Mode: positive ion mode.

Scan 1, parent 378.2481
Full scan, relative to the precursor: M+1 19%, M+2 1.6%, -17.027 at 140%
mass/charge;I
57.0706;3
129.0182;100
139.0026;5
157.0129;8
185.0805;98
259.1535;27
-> Tributyl citrate, C18H32O7, [M+NH4]+, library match (level 2). SMILES C(C)CCOC(=O)CC(O)(CC(=O)OCCCC)C(=O)OCCCC. Retention time: 8.6 min. Energy setting: 30.
Assigned peaks: m/z 57.0706 C4H9+ (piece *CCCC) | m/z 129.0182 C5H5O4+ | m/z 157.0129 C6H5O5+ | m/z 185.0805 C9H13O4+ (C9H23NO3 lost)

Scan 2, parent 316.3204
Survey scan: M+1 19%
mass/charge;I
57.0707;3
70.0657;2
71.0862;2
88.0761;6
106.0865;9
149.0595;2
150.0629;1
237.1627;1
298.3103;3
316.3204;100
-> Ion formula C19H42NO2+; adduct and structure open. Estimated probability 1.00. Retention time: 8.1 min. Energy setting: 30.
Assigned peaks: m/z 57.0707 C4H9+ | m/z 71.0862 C5H11+ | m/z 298.3103 C19H40NO+ (H2O lost) | m/z 316.3204 C19H42NO2+ (precursor)

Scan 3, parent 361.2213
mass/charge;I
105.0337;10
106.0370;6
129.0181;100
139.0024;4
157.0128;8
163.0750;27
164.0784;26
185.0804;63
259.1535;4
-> Tributyl citrate, CCCCOC(=O)CC(O)(CC(=O)OCCCC)C(=O)OCCCC or a close isomer (C18H32O7, [M+H]+). Class: Carboxylic acids and derivatives. Estimated probability 0.99. Retention time: 8.3 min. Energy setting: 30.
Assigned peaks: m/z 105.0337 C7H5O+ | m/z 129.0181 C5H5O4+ | m/z 157.0128 C6H5O5+ | m/z 163.0750 C10H11O2+ (C8H22O5 lost) | m/z 185.0804 C9H13O4+ (C9H20O3 lost)
Possible structures for C18H32O7 [M+H]+ (probability): Tributyl citrate, CCCCOC(=O)CC(O)(CC(=O)OCCCC)C(=O)OCCCC 0.39 | dibutyl 2-(1-butylperoxyethenyl)-2-hydroxybutanedioate, C=C(OOCCCC)C(O)(CC(=O)OCCCC)C(=O)OCCCC 0.10 | tris(2-methylpropyl) 2-hydroxypropane-1,2,3-tricarboxylate, CC(C)COC(=O)CC(O)(CC(=O)OCC(C)C)C(=O)OCC(C)C 0.07 | other 0.44

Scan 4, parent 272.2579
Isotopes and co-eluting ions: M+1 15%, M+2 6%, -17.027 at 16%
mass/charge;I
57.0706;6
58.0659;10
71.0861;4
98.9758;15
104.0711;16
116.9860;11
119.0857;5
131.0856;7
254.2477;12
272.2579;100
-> Ion formula C16H34NO2+; adduct and structure open. Estimated probability 0.98. Retention time: 7.5 min. Energy setting: 30.
Assigned peaks: m/z 57.0706 C4H9+ | m/z 58.0659 C3H8N+ | m/z 71.0861 C5H11+ | m/z 104.0711 C4H10NO2+ (C12H24 lost) | m/z 119.0857 C9H11+ (C7H23NO2 lost) | m/z 254.2477 C16H32NO+ (H2O lost) | m/z 272.2579 C16H34NO2+ (precursor)
Possible structures (probability): delmopinol, CCCC(CCC)CCCC1COCCN1CCO as [M+H]+ 0.27 | 2-(Dodecyldimethylammonio)acetate, CCCCCCCCCCCC[N+](C)(C)CC(=O)[O-] as [M+H]+ 0.15 | Dodecyl methacrylate, C=C(C)C(=O)OCCCCCCCCCCCC as [M+NH4]+ 0.04 | other 0.54

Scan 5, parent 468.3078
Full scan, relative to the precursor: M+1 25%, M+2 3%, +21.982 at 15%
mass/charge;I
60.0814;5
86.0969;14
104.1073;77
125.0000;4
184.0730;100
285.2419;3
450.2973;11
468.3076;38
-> LPC 14:0, C22H46NO7P, [M+H]+; lysophosphatidylcholine by its class-specific fragments. Retention time: 8.7 min. Energy setting: 30.
Assigned peaks: m/z 60.0814 C3H10N+ | m/z 86.0969 C5H12N+ | m/z 104.1073 C5H14NO+ | m/z 125.0000 C2H6O4P+ | m/z 184.0730 C5H15NO4P+ | m/z 468.3076 C22H47NO7P+ (precursor)

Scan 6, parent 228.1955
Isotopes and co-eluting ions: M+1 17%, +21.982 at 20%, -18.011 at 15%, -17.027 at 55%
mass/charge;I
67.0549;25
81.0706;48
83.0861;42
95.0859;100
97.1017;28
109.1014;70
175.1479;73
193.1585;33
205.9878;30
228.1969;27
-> Ion formula C13H26NO2+; adduct and structure open. Class: Fatty Acyls. Estimated probability 1.00. Retention time: 7.5 min. Energy setting: 30.
Assigned peaks: m/z 67.0549 C5H7+ (C8H19NO2 lost) | m/z 81.0706 C6H9+ (C7H17NO2 lost) | m/z 83.0861 C6H11+ (C7H15NO2 lost) | m/z 95.0859 C7H11+ (C6H15NO2 lost) | m/z 97.1017 C7H13+ (C6H13NO2 lost) | m/z 109.1014 C8H13+ (C5H13NO2 lost) | m/z 175.1479 C13H19+ (2 H2O + NH3 lost) | m/z 193.1585 C13H21O+ (H2O + NH3 lost) | m/z 228.1969 C13H26NO2+ (precursor)

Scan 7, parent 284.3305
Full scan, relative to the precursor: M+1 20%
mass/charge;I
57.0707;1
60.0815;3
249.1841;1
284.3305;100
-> Ion formula C19H42N+; adduct and structure open. Class: Organonitrogen compounds. Estimated probability 1.00. Retention time: 8.4 min. Energy setting: 30.
Assigned peaks: m/z 57.0707 C4H9+ | m/z 60.0815 C3H10N+ | m/z 284.3305 C19H42N+ (precursor)

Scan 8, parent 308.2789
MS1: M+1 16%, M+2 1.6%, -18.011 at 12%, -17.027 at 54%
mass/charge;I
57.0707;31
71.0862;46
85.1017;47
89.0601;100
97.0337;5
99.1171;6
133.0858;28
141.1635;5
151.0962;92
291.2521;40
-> Ion C16H38NO4+, likely [M+NH4]+ of C16H34O4; structure open. Class: Organooxygen compounds. Estimated probability 0.97. Retention time: 8.7 min. Energy setting: 30.
Assigned peaks: m/z 57.0707 C4H9+ | m/z 71.0862 C5H11+ | m/z 85.1017 C6H13+ | m/z 99.1171 C7H15+ | m/z 141.1635 C10H21+ (C6H17NO4 lost) | m/z 151.0962 C6H15O4+ (C10H23N lost)
Possible structures for C16H34O4 [M+NH4]+ (probability): 2-[2-(2-decoxyethoxy)ethoxy]ethanol, CCCCCCCCCCOCCOCCOCCO 0.49 | 2-[2-[2-(8-methylnonoxy)ethoxy]ethoxy]ethanol, CC(C)CCCCCCCOCCOCCOCCO 0.14 | 2-[2-[2-(3-methylnonoxy)ethoxy]ethoxy]ethanol, CCCCCCC(C)CCOCCOCCOCCO 0.06 | 2-[2-[2-(7-methylnonoxy)ethoxy]ethoxy]ethanol, CCC(C)CCCCCCOCCOCCOCCO 0.04 | other 0.27

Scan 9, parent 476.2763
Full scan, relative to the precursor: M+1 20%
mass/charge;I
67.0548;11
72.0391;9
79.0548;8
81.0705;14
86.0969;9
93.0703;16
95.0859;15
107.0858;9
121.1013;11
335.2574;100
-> Lipid: LPE 18:3 (C23H42NO7P, [M+H]+). Double-bond position and branching are not determined. Retention time: 8.7 min. Energy setting: 30.
Assigned peaks: m/z 67.0548 C5H7+ | m/z 79.0548 C6H7+ | m/z 81.0705 C6H9+ | m/z 93.0703 C7H9+ | m/z 95.0859 C7H11+ | m/z 107.0858 C8H11+ | m/z 121.1013 C9H13+

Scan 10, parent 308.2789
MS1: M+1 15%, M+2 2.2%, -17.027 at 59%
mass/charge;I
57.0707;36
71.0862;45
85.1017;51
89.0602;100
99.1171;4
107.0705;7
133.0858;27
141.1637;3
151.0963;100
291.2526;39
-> Ion C16H38NO4+, likely [M+NH4]+ of C16H34O4; structure open. Estimated probability 0.97. Retention time: 8.6 min. Energy setting: 30.
Assigned peaks: m/z 57.0707 C4H9+ | m/z 71.0862 C5H11+ | m/z 85.1017 C6H13+ | m/z 99.1171 C7H15+ | m/z 107.0705 C4H11O3+ | m/z 151.0963 C6H15O4+ (C10H23N lost)
Possible structures for C16H34O4 [M+NH4]+ (probability): 2-[2-(2-decoxyethoxy)ethoxy]ethanol, CCCCCCCCCCOCCOCCOCCO 0.49 | 2-[2-[2-(8-methylnonoxy)ethoxy]ethoxy]ethanol, CC(C)CCCCCCCOCCOCCOCCO 0.14 | 2-[2-[2-(3-methylnonoxy)ethoxy]ethoxy]ethanol, CCCCCCC(C)CCOCCOCCOCCO 0.06 | 2-[2-[2-(7-methylnonoxy)ethoxy]ethoxy]ethanol, CCC(C)CCCCCCOCCOCCOCCO 0.04 | other 0.27

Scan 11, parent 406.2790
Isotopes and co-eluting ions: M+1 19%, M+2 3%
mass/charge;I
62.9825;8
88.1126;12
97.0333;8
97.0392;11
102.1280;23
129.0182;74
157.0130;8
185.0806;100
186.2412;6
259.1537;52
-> Ion formula C20H40NO7+; adduct and structure open. Class: Carboxylic acids and derivatives. Estimated probability 1.00. Retention time: 8.7 min. Energy setting: 30.
Assigned peaks: m/z 129.0182 C5H5O4+ | m/z 157.0130 C6H5O5+ | m/z 185.0806 C9H13O4+ | m/z 259.1537 C13H23O5+ (C7H17NO2 lost)

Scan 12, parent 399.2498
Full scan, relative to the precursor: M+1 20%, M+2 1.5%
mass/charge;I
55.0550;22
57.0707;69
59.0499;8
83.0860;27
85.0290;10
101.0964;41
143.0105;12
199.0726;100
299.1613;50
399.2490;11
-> [M+H]+ of C18H39O7P: Tri(butoxyethyl)phosphate, CCCCOCCOP(=O)(OCCOCCCC)OCCOCCCC. Class: Organic phosphoric acids and derivatives. Estimated probability 0.97. Retention time: 8.7 min. Energy setting: 30.
Assigned peaks: m/z 55.0550 C4H7+ | m/z 57.0707 C4H9+ (piece *CCCC) | m/z 59.0499 C3H7O+ | m/z 83.0860 C6H11+ | m/z 85.0290 C4H5O2+ | m/z 101.0964 C6H13O+ (piece *CCOCCCC) | m/z 143.0105 C2H8O5P+ | m/z 199.0726 C6H16O5P+ | m/z 399.2490 C18H40O7P+ (precursor)
Possible structures for C18H39O7P [M+H]+ (probability): Tri(butoxyethyl)phosphate, CCCCOCCOP(=O)(OCCOCCCC)OCCOCCCC 0.97 | other 0.03

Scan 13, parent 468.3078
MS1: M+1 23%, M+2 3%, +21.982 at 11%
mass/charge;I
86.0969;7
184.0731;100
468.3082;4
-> Ion formula C22H47NO7P+; adduct and structure open. Estimated probability 1.00. Retention time: 8.3 min. Energy setting: 30.
Assigned peaks: m/z 86.0969 C5H12N+ | m/z 184.0731 C5H15NO4P+ | m/z 468.3082 C22H47NO7P+ (precursor)

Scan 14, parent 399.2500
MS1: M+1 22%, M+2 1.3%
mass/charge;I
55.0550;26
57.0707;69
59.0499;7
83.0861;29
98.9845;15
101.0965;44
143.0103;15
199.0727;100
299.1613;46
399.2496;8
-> [M+H]+ of C18H39O7P: Tri(butoxyethyl)phosphate, CCCCOCCOP(=O)(OCCOCCCC)OCCOCCCC. Class: Organic phosphoric acids and derivatives. Estimated probability 0.97. Retention time: 8.3 min. Energy setting: 30.
Assigned peaks: m/z 55.0550 C4H7+ | m/z 57.0707 C4H9+ (piece *CCCC) | m/z 59.0499 C3H7O+ | m/z 83.0861 C6H11+ | m/z 98.9845 H4O4P+ | m/z 101.0965 C6H13O+ (piece *CCOCCCC) | m/z 143.0103 C2H8O5P+ | m/z 199.0727 C6H16O5P+ | m/z 399.2496 C18H40O7P+ (precursor)
Possible structures for C18H39O7P [M+H]+ (probability): Tri(butoxyethyl)phosphate, CCCCOCCOP(=O)(OCCOCCCC)OCCOCCCC 0.97 | other 0.03

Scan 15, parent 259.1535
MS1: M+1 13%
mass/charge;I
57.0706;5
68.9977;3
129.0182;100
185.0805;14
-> Ion C13H23O5+, likely [M+H]+ of C13H22O5; structure open. Estimated probability 0.96. Retention time: 8.7 min. Energy setting: 30.
Assigned peaks: m/z 57.0706 C4H9+ | m/z 129.0182 C5H5O4+ (C8H18O lost) | m/z 185.0805 C9H13O4+ (C4H10O lost)
Possible structures for C13H22O5 [M+H]+ (probability): bis(2-methylpropyl) 3-oxopentanedioate, CC(C)COC(=O)CC(=O)CC(=O)OCC(C)C 0.13 | dibutyl 3-oxopentanedioate, CCCCOC(=O)CC(=O)CC(=O)OCCCC 0.08 | dibutyl 2-acetylpropanedioate, CCCCOC(=O)C(C(C)=O)C(=O)OCCCC 0.06 | bis(2-methylpropyl) 2-acetylpropanedioate, CC(=O)C(C(=O)OCC(C)C)C(=O)OCC(C)C 0.05 | other 0.68

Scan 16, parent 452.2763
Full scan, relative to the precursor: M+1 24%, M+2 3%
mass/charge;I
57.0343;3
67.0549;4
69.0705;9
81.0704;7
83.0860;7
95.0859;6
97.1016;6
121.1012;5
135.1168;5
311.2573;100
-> Level 3: LPE 16:1 | C21H42NO7P | [M+H]+. Retention time: 8.7 min. Energy setting: 30.
Assigned peaks: m/z 69.0705 C5H9+ | m/z 81.0704 C6H9+ | m/z 83.0860 C6H11+ | m/z 95.0859 C7H11+ | m/z 97.1016 C7H13+ | m/z 121.1012 C9H13+ | m/z 135.1168 C10H15+

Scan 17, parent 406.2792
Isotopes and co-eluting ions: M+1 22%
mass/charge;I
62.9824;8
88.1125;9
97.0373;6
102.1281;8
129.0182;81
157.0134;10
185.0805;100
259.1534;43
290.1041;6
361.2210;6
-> Ion C20H40NO7+, likely [M+NH4]+ of C20H36O7; structure open. Estimated probability 0.97. Retention time: 8.3 min. Energy setting: 30.
Assigned peaks: m/z 129.0182 C5H5O4+ | m/z 157.0134 C6H5O5+ | m/z 185.0805 C9H13O4+
Possible structures for C20H36O7 [M+NH4]+ (probability): CCCCCCOC(=O)C(O)(CC(=O)OCCCC)CC(=O)OCCCC 0.28 | CCCCCCOC(=O)CC(O)(CC(=O)OCCCC)C(=O)OCCCC (in silico) 0.15 | tributyl 2-ethoxypropane-1,2,3-tricarboxylate, CCCCOC(=O)CC(CC(=O)OCCCC)(OCC)C(=O)OCCCC 0.04 | other 0.53

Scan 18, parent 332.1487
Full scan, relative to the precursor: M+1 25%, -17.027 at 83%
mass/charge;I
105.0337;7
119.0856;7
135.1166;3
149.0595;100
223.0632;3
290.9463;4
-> [M+NH4]+ of C18H18O5: Diethylene glycol dibenzoate, O=C(OCCOCCOC(=O)c1ccccc1)c1ccccc1. Class: Benzene and substituted derivatives. Estimated probability 0.91. Retention time: 7.8 min. Energy setting: 30.
Assigned peaks: m/z 105.0337 C7H5O+ benzoyl | m/z 119.0856 C9H11+ | m/z 149.0595 C9H9O2+ (piece *CCOC(=O)c1ccccc1)
Possible structures for C18H18O5 [M+NH4]+ (probability): Diethylene glycol dibenzoate, O=C(OCCOCCOC(=O)c1ccccc1)c1ccccc1 0.91 | other 0.09

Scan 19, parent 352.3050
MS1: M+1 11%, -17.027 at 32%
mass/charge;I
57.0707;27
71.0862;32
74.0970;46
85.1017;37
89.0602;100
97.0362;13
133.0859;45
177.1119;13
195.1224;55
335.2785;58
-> Ion formula C18H42NO5+; adduct and structure open. Class: Organooxygen compounds. Estimated probability 1.00. Retention time: 8.6 min. Energy setting: 30.
Assigned peaks: m/z 57.0707 C4H9+ | m/z 71.0862 C5H11+ | m/z 85.1017 C6H13+ | m/z 195.1224 C8H19O5+ (C10H23N lost)

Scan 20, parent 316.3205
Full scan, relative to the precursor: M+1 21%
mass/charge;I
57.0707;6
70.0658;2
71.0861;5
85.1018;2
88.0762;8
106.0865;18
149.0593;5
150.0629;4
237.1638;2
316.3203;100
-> Ion formula C19H42NO2+; adduct and structure open. Estimated probability 1.00. Retention time: 7.8 min. Energy setting: 30.
Assigned peaks: m/z 57.0707 C4H9+ | m/z 71.0861 C5H11+ | m/z 85.1018 C6H13+ | m/z 316.3203 C19H42NO2+ (precursor)

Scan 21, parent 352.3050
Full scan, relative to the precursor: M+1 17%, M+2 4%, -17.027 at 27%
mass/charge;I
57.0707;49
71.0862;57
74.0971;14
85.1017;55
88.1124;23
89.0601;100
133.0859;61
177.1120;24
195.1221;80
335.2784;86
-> Ion formula C18H42NO5+; adduct and structure open. Class: Organooxygen compounds. Estimated probability 1.00. Retention time: 8.1 min. Energy setting: 30.
Assigned peaks: m/z 57.0707 C4H9+ | m/z 71.0862 C5H11+ | m/z 85.1017 C6H13+

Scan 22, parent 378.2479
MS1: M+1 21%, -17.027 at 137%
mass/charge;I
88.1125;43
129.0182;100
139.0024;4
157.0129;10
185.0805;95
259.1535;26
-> Ion formula C18H36NO7+; adduct and structure open. Estimated probability 0.94. Retention time: 8.3 min. Energy setting: 30.
Assigned peaks: m/z 129.0182 C5H5O4+ | m/z 157.0129 C6H5O5+ | m/z 185.0805 C9H13O4+ (C9H23NO3 lost)

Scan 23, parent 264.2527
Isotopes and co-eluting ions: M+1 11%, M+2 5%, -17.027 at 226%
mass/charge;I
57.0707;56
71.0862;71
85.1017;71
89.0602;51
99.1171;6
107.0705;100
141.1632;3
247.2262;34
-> Ion C14H34NO3+, likely [M+NH4]+ of C14H30O3; structure open. Estimated probability 0.96. Retention time: 8.6 min. Energy setting: 30.
Assigned peaks: m/z 57.0707 C4H9+ | m/z 71.0862 C5H11+ (C9H23NO3 lost) | m/z 85.1017 C6H13+ (C8H21NO3 lost) | m/z 99.1171 C7H15+ (C7H19NO3 lost) | m/z 107.0705 C4H11O3+ (C10H23N lost)
Possible structures for C14H30O3 [M+NH4]+ (probability): 2-(2-decoxyethoxy)ethanol, CCCCCCCCCCOCCOCCO 0.24 | 2-[2-(8-methylnonoxy)ethoxy]ethanol, CC(C)CCCCCCCOCCOCCO 0.08 | 2-[2-(7-methylnonoxy)ethoxy]ethanol, CCC(C)CCCCCCOCCOCCO 0.04 | other 0.64

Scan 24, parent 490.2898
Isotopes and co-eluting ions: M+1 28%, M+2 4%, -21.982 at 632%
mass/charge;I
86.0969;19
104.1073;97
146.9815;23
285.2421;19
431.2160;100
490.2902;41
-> LPC 14:0, C22H46NO7P, [M+Na]+ (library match). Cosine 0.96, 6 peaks. Retention time: 8.7 min. Energy setting: 30.
Assigned peaks: m/z 86.0969 C5H12N+ | m/z 104.1073 C5H14NO+ | m/z 146.9815 C2H5NaO4P+ | m/z 490.2902 C22H46NNaO7P+ (precursor)

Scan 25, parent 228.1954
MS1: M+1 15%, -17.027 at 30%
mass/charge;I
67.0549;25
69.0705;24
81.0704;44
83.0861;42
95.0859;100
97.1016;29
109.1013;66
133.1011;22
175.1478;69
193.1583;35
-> Ion formula C13H26NO2+; adduct and structure open. Class: Fatty Acyls. Estimated probability 1.00. Retention time: 8.0 min. Energy setting: 30.
Assigned peaks: m/z 67.0549 C5H7+ (C8H19NO2 lost) | m/z 69.0705 C5H9+ (C8H17NO2 lost) | m/z 81.0704 C6H9+ (C7H17NO2 lost) | m/z 83.0861 C6H11+ (C7H15NO2 lost) | m/z 95.0859 C7H11+ (C6H15NO2 lost) | m/z 97.1016 C7H13+ (C6H13NO2 lost) | m/z 109.1013 C8H13+ (C5H13NO2 lost) | m/z 133.1011 C10H13+ (C3H13NO2 lost) | m/z 175.1478 C13H19+ (2 H2O + NH3 lost) | m/z 193.1583 C13H21O+ (H2O + NH3 lost)

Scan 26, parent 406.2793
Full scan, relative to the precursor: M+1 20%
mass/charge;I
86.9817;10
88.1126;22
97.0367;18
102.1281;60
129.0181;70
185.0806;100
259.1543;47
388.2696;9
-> Ion formula C20H40NO7+; adduct and structure open. Class: Carboxylic acids and derivatives. Estimated probability 1.00. Retention time: 8.9 min. Energy setting: 30.
Assigned peaks: m/z 129.0181 C5H5O4+ | m/z 185.0806 C9H13O4+ | m/z 259.1543 C13H23O5+ (C7H17NO2 lost) | m/z 388.2696 C20H38NO6+ (H2O lost)

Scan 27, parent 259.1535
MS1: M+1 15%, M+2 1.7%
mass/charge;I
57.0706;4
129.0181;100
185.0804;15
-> Ion C13H23O5+, likely [M+H]+ of C13H22O5; structure open. Estimated probability 0.97. Retention time: 8.4 min. Energy setting: 30.
Assigned peaks: m/z 57.0706 C4H9+ | m/z 129.0181 C5H5O4+ (C8H18O lost) | m/z 185.0804 C9H13O4+ (C4H10O lost)
Possible structures for C13H22O5 [M+H]+ (probability): bis(2-methylpropyl) 3-oxopentanedioate, CC(C)COC(=O)CC(=O)CC(=O)OCC(C)C 0.13 | dibutyl 3-oxopentanedioate, CCCCOC(=O)CC(=O)CC(=O)OCCCC 0.08 | dibutyl 2-acetylpropanedioate, CCCCOC(=O)C(C(C)=O)C(=O)OCCCC 0.06 | bis(2-methylpropyl) 2-acetylpropanedioate, CC(=O)C(C(=O)OCC(C)C)C(=O)OCC(C)C 0.05 | other 0.68

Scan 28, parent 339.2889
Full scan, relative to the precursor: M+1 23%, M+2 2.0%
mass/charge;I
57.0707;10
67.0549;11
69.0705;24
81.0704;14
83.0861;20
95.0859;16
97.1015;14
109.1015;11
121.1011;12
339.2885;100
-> Ion formula C21H39O3+; adduct and structure open. Class: Glycerolipids. May be an in-source fragment. Estimated probability 1.00. Retention time: 8.7 min. Energy setting: 30.
Assigned peaks: m/z 57.0707 C4H9+ | m/z 67.0549 C5H7+ | m/z 69.0705 C5H9+ | m/z 81.0704 C6H9+ | m/z 83.0861 C6H11+ | m/z 95.0859 C7H11+ | m/z 97.1015 C7H13+ | m/z 109.1015 C8H13+ | m/z 121.1011 C9H13+ | m/z 339.2885 C21H39O3+ (precursor)

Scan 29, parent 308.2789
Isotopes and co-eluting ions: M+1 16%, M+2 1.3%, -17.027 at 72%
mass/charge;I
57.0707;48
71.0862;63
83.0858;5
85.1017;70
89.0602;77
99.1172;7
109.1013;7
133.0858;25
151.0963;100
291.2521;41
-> Ion C16H38NO4+, likely [M+NH4]+ of C16H34O4; structure open. Class: Organooxygen compounds. Estimated probability 0.96. Retention time: 8.2 min. Energy setting: 30.
Assigned peaks: m/z 57.0707 C4H9+ | m/z 71.0862 C5H11+ | m/z 83.0858 C6H11+ | m/z 85.1017 C6H13+ | m/z 99.1172 C7H15+ | m/z 109.1013 C8H13+ (C8H25NO4 lost) | m/z 151.0963 C6H15O4+ (C10H23N lost)
Possible structures for C16H34O4 [M+NH4]+ (probability): 2-[2-(2-decoxyethoxy)ethoxy]ethanol, CCCCCCCCCCOCCOCCOCCO 0.49 | 2-[2-[2-(8-methylnonoxy)ethoxy]ethoxy]ethanol, CC(C)CCCCCCCOCCOCCOCCO 0.14 | 2-[2-[2-(3-methylnonoxy)ethoxy]ethoxy]ethanol, CCCCCCC(C)CCOCCOCCOCCO 0.06 | 2-[2-[2-(7-methylnonoxy)ethoxy]ethoxy]ethanol, CCC(C)CCCCCCOCCOCCOCCO 0.04 | other 0.27

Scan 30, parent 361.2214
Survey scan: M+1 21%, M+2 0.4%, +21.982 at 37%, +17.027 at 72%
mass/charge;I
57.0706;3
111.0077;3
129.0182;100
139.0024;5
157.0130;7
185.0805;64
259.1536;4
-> [M+H]+, C18H32O7, CCCCOC(=O)CC(O)(CC(=O)OCCCC)C(=O)OCCCC, Tributyl citrate [level 2]. Belongs to Organic acids and derivatives > Carboxylic acids and derivatives. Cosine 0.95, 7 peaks. Retention time: 8.8 min. Energy setting: 30.
Assigned peaks: m/z 57.0706 C4H9+ (piece *CCCC) | m/z 111.0077 C5H3O3+ | m/z 129.0182 C5H5O4+ | m/z 157.0130 C6H5O5+ | m/z 185.0805 C9H13O4+ (C9H20O3 lost)

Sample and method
Species: Mus musculus
Acquired on: Thermo Q Exactive Plus Orbitrap
Sample metadata: time: 48 hours after transfection; strain: N2A Piezo1 knockout cell line; method: positive ionization, reversed phase lipidomics; material: Neuro2A cells; chromatography: Reversed phase; Agilent InfinityLab Poroshell 120 EC-C18 (100 x 3mm,2.7um)
Study: Analysis of lipid profiles of N2A-Pz1-KO cells expressing tdTOMATO-vector (mock), TMEM120A, or TMEM120B
